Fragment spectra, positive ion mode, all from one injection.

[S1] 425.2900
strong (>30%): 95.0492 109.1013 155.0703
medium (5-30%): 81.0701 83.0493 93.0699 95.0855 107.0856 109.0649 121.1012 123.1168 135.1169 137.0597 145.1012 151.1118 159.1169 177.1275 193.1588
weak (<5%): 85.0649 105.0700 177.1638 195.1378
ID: Composition C24H41O6+; not identified further. Elutes at 9.6 min.
Peaks:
195.1378: C12H19O2+
193.1588: C13H21O+
177.1638: C13H21+
177.1275: C12H17O+
159.1169: C12H15+
155.0703: C8H11O3+
151.1118: C10H15O+
145.1012: C11H13+
137.0597: C8H9O2+
135.1169: C10H15+
123.1168: C9H15+
121.1012: C9H13+
109.1013: C8H13+
109.0649: C7H9O+
107.0856: C8H11+
105.0700: C8H9+
95.0855: C7H11+
95.0492: C6H7O+
93.0699: C7H9+
85.0649: C5H9O+
83.0493: C5H7O+
81.0701: C6H9+

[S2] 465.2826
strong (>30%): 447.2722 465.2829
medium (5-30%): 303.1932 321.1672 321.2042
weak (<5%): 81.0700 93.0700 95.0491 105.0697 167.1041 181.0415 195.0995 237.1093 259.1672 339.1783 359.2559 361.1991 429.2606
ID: C24H42NaO7+; most likely C24H42O7 as [M+Na]+. No structure assigned. Elutes at 9.6 min.
Peaks:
465.2829: precursor
447.2722: C24H40NaO6+ (loss of H2O)
361.1991: C19H30NaO5+
359.2559: C21H36NaO3+
339.1783: C16H28NaO6+
321.2042: C17H30NaO4+
321.1672: C16H26NaO5+
303.1932: C17H28NaO3+
259.1672: C15H24NaO2+
237.1093: C11H18NaO4+
195.0995: C9H16NaO3+
167.1041: C8H16NaO2+
93.0700: C7H9+

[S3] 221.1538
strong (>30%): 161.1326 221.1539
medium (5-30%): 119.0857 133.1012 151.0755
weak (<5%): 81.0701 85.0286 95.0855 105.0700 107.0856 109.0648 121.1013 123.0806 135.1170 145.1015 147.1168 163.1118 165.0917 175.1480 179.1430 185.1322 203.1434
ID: Composition C14H21O2+; not identified further. Elutes at 9.7 min.
Peaks:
221.1539: precursor
203.1434: C14H19O+ (loss of H2O)
185.1322: C14H17+ (loss of 2 H2O)
179.1430: C12H19O+ (loss of C2H2O)
175.1480: C13H19+ (loss of CH2O2)
165.0917: C10H13O2+ (loss of C4H8)
163.1118: C11H15O+ (loss of C3H6O)
161.1326: C12H17+ (loss of C2H4O2)
151.0755: C9H11O2+ (loss of C5H10)
147.1168: C11H15+ (loss of C3H6O2)
145.1015: C11H13+ (loss of C3H8O2)
135.1170: C10H15+ (loss of C4H6O2)
133.1012: C10H13+ (loss of C4H8O2)
123.0806: C8H11O+ (loss of C6H10O)
121.1013: C9H13+
119.0857: C9H11+
109.0648: C7H9O+
107.0856: C8H11+
105.0700: C8H9+
95.0855: C7H11+
85.0286: C4H5O2+
81.0701: C6H9+

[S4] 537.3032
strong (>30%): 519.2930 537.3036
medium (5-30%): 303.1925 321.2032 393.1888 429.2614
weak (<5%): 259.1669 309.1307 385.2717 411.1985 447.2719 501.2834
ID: C27H46NaO9+; most likely C27H46O9 as [M+Na]+. No structure assigned. Elutes at 9.7 min.
Peaks:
537.3036: precursor
519.2930: C27H44NaO8+ (loss of H2O)
447.2719: C24H40NaO6+ (loss of C3H6O3)
429.2614: C24H38NaO5+
393.1888: C19H30NaO7+
385.2717: C23H38NaO3+
321.2032: C17H30NaO4+
309.1307: C14H22NaO6+
303.1925: C17H28NaO3+

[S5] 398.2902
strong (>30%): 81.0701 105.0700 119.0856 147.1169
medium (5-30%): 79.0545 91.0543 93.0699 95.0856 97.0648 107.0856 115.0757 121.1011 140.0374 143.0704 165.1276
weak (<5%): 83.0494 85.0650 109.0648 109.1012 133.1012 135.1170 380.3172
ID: C22H40NO5+; most likely C22H36O5 as [M+NH4]+. No structure assigned. Elutes at 9.7 min.
Peaks:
165.1276: C11H17O+
147.1169: C11H15+
143.0704: C7H11O3+
121.1011: C9H13+
119.0856: C9H11+
115.0757: C6H11O2+
107.0856: C8H11+
105.0700: C8H9+
97.0648: C6H9O+
95.0856: C7H11+
93.0699: C7H9+
91.0543: C7H7+
81.0701: C6H9+
79.0545: C6H7+

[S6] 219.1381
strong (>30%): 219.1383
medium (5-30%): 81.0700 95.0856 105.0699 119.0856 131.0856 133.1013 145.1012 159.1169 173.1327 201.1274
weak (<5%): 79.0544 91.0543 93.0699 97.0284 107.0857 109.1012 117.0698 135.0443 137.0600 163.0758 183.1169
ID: Composition C14H19O2+; not identified further. Elutes at 9.7 min.
Peaks:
219.1383: precursor
201.1274: C14H17O+ (loss of H2O)
183.1169: C14H15+ (loss of 2 H2O)
173.1327: C13H17+ (loss of CH2O2)
163.0758: C10H11O2+ (loss of C4H8)
159.1169: C12H15+ (loss of C2H4O2)
145.1012: C11H13+ (loss of C3H6O2)
137.0600: C8H9O2+ (loss of C6H10)
135.0443: C8H7O2+ (loss of C6H12)
133.1013: C10H13+ (loss of C4H6O2)
131.0856: C10H11+ (loss of C4H8O2)
119.0856: C9H11+
117.0698: C9H9+
109.1012: C8H13+
107.0857: C8H11+
105.0699: C8H9+
97.0284: C5H5O2+
95.0856: C7H11+
93.0699: C7H9+
91.0543: C7H7+
81.0700: C6H9+
79.0544: C6H7+

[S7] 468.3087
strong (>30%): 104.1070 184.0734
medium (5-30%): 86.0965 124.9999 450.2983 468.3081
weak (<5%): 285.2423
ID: [M+H]+ of LPC 14:0, C22H46NO7P (rule-based lipid annotation). Elutes at 9.7 min.
Peaks:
468.3081: precursor
450.2983: C22H45NO6P+ (loss of H2O)
184.0734: C5H15NO4P+
124.9999: C2H6O4P+
104.1070: C5H14NO+
86.0965: C5H12N+

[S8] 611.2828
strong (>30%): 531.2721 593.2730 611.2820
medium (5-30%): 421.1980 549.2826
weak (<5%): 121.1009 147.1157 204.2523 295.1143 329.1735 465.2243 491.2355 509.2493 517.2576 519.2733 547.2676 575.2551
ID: C32H44NaO10+; most likely C32H44O10 as [M+Na]+. No structure assigned. Elutes at 9.7 min.
Peaks:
611.2820: precursor
593.2730: C32H42NaO9+ (loss of H2O)
549.2826: C31H42NaO7+ (loss of CH2O3)
547.2676: C31H40NaO7+ (loss of CH2O2 + H2O)
531.2721: C31H40NaO6+ (loss of CH4O4)
421.1980: C24H30NaO5+
329.1735: C18H26NaO4+
121.1009: C9H13+

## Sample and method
Source given for the study: environmental samples
Mass spectrometer: Q Exactive
Method: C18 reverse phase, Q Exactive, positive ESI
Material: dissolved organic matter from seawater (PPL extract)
Extract: solid phase extraction (PPL), methanol
Project: Lab ETNP 2017 and 2018
